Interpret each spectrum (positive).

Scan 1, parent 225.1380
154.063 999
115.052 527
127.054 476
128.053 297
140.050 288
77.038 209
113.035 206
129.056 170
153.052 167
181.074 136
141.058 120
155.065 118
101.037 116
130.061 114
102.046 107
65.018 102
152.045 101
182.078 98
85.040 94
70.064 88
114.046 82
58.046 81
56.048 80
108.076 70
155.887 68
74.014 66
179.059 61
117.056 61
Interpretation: Likely formula C15H16N2 ([M+H]+, ion C15H17N2+). Eluted at 1.5 min.
Peak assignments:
- m/z 181.074 C12H9N2+
- m/z 154.063 C11H8N+
- m/z 140.050 C10H6N+
- m/z 127.054 C10H7+
- m/z 115.052 C9H7+
- m/z 101.037 C8H5+
- m/z 77.038 C6H5+
- m/z 70.064 C4H8N+
- m/z 56.048 C3H6N+
Ranked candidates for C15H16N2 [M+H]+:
- 1-butyl-9H-pyrido[3,4-b]indole, CCCCc1nccc2c1[nH]c1ccccc12, p=0.23
- 1-(2-methylpropyl)-9H-pyrido[3,4-b]indole, CC(C)Cc1nccc2c1[nH]c1ccccc12, p=0.17
- none of these, p=0.60

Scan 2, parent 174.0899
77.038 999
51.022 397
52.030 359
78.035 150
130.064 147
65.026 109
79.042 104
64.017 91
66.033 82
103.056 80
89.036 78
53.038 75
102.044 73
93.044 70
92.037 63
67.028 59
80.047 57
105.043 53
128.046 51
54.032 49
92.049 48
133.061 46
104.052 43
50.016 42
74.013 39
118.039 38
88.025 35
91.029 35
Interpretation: Best ion formula, uncertain: C11H12NO+. Eluted at 0.8 min.
Peak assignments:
- m/z 130.064 C9H8N+
- m/z 103.056 C8H7+
- m/z 92.049 C6H6N+
- m/z 78.035 C5H4N+
- m/z 77.038 C6H5+
- m/z 66.033 C4H4N+
- m/z 64.017 C4H2N+
- m/z 53.038 C4H5+
- m/z 51.022 C4H3+

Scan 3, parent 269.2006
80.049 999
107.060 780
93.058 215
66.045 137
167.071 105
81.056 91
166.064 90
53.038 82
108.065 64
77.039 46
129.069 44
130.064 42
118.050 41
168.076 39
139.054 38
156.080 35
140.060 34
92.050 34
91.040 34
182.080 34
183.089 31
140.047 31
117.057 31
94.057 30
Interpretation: C18H24N2, [M+H]+: 6PPD or an isomer (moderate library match). CC(CC(C)C)Nc1ccc(Nc2ccccc2)cc1. Eluted at 1.9 min.
Peak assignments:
- m/z 139.054 C11H7+
- m/z 107.060 C6H7N2+
- m/z 80.049 C5H6N+
- m/z 53.038 C4H5+

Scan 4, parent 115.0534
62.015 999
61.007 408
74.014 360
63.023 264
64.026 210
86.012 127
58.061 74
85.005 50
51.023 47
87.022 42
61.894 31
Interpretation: The ion is C9H7+. May be an in-source fragment. Eluted at 1.1 min.
Peak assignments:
- m/z 63.023 C5H3+
- m/z 51.023 C4H3+

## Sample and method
Organism or sample type: Antarctic bacteria
MS platform: Agilent QTOF
This injection: medium: M2
Dataset: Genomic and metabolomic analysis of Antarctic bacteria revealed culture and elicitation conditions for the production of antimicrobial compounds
